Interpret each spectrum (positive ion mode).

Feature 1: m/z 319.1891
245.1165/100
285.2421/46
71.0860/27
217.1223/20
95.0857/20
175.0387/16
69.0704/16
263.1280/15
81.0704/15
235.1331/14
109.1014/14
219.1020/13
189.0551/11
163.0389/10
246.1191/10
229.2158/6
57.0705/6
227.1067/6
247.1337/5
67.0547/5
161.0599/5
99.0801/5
Composition C19H27O4+; not identified further. Confidence 1.00. tR 620 s.

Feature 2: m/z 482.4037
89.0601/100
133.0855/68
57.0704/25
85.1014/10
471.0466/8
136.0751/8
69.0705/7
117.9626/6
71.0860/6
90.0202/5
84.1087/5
Fragment formulas: 85.1014 C6H13+, 71.0860 C5H11+, 69.0705 C5H9+, 57.0704 C4H9+. Ion C25H56NO7+, likely [M+NH4]+ of C25H52O7; structure open. Likely class: Organooxygen compounds. Confidence 0.94. tR 629 s.
Possible structures for C25H52O7 [M+NH4]+ (probability): CCCCCCCCCCCCCOCCOCCOCCOCCOCCOCCO, p=30% | CC(C)CCCCCCCCCCOCCOCCOCCOCCOCCOCCO, p=11% | something else, p=59%

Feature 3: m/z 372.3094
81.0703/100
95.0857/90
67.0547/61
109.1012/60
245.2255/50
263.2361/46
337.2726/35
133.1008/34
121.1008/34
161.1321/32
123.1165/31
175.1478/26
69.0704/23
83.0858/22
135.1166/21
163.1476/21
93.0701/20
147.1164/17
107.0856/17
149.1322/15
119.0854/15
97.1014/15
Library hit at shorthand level: MG 18:2 | C21H38O4 | [M+NH4]+. tR 633 s.

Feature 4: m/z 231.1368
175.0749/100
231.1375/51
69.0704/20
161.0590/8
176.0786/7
Peaks explained: 175.0749 C11H11O2+, 161.0590 C10H9O2+, 69.0704 C5H9+. Composition C15H19O2+; not identified further. Confidence 1.00. tR 636 s.

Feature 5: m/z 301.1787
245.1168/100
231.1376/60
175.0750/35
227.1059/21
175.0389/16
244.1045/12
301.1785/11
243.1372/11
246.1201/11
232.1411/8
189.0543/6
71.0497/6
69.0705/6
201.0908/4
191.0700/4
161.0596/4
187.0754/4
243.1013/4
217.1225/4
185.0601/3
Fragments: 245.1168 C15H17O3+, 231.1376 C15H19O2+. Composition C19H25O3+; not identified further. Confidence 1.00. tR 636 s.

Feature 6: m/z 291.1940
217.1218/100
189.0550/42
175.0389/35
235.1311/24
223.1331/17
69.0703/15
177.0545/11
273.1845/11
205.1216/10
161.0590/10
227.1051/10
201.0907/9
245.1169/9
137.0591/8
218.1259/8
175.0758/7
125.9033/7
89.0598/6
Fragment formulas: 223.1331 C13H19O3+, 217.1218 C14H17O2+, 69.0703 C5H9+. Composition C18H27O3+; not identified further. Confidence 0.93. tR 637 s.

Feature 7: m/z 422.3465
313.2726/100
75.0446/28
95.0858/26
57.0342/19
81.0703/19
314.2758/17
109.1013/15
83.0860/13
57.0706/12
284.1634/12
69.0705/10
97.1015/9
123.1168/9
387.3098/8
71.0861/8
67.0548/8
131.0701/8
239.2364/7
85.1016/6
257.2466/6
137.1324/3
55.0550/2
Peaks explained: 313.2726 C19H37O3+, 95.0858 C7H11+, 75.0446 C3H7O2+, 57.0342 C3H5O+. Ion C22H48NO6+, likely [M+NH4]+ of C22H44O6; structure open. Confidence 0.99. tR 639 s.
Possible structures for C22H44O6 [M+NH4]+ (probability): [3-(2,3-dihydroxypropoxy)-2-hydroxypropyl] hexadecanoate, CCCCCCCCCCCCCCCC(=O)OCC(O)COCC(O)CO, p=42% | CC(C)CCCCCCCCCCCCC(=O)OCC(O)COCC(O)CO, p=5% | CCCCCCCCCCCCCCCC(=O)OC(CO)COCC(O)CO (in silico), p=5% | [2-(2,3-dihydroxypropoxy)-3-hydroxypropyl] hexadecanoate, CCCCCCCCCCCCCCCC(=O)OCC(CO)OCC(O)CO, p=4% | something else, p=44%

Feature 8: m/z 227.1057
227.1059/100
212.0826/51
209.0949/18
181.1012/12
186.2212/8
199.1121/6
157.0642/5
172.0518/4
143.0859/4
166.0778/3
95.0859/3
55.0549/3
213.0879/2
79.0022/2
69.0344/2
Composition C15H15O2+; not identified further. Confidence 1.00. tR 639 s.

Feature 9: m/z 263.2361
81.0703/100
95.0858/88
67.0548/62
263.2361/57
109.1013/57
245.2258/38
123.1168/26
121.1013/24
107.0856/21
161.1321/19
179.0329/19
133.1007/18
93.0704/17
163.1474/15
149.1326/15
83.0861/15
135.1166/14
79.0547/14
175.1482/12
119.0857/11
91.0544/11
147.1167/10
Assigned ions: 95.0858 C7H11+, 81.0703 C6H9+, 67.0548 C5H7+. Composition C18H31O+; not identified further. Likely class: Fatty Acyls. Confidence 1.00. tR 643 s.

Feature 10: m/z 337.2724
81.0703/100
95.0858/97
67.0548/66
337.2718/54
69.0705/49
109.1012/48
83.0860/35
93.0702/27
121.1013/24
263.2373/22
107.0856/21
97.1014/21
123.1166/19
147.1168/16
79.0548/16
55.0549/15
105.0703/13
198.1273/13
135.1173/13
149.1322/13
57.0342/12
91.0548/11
Fragment formulas: 95.0858 C7H11+, 81.0703 C6H9+. Composition C21H37O3+; not identified further. Confidence 1.00. tR 643 s.

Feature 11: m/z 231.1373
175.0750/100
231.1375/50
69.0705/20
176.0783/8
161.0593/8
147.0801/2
Fragments: 175.0750 C11H11O2+, 161.0593 C10H9O2+, 69.0705 C5H9+. Ion C15H19O2+, likely [M+H]+ of C15H18O2; structure open. Confidence 0.81. tR 657 s.

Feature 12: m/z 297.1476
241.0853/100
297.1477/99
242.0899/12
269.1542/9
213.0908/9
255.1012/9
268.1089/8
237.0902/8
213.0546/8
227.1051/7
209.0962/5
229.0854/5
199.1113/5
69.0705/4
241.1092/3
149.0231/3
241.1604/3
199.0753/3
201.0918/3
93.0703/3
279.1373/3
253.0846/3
Fragment formulas: 269.1542 C18H21O2+, 255.1012 C16H15O3+, 241.0853 C15H13O3+, 213.0908 C14H13O2+. Composition C19H21O3+; not identified further. Confidence 1.00. tR 658 s.

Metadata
The study covers: Bacteria, Fungi
MS platform: Q Exactive Plus
Material: building material coupon swab
Setting: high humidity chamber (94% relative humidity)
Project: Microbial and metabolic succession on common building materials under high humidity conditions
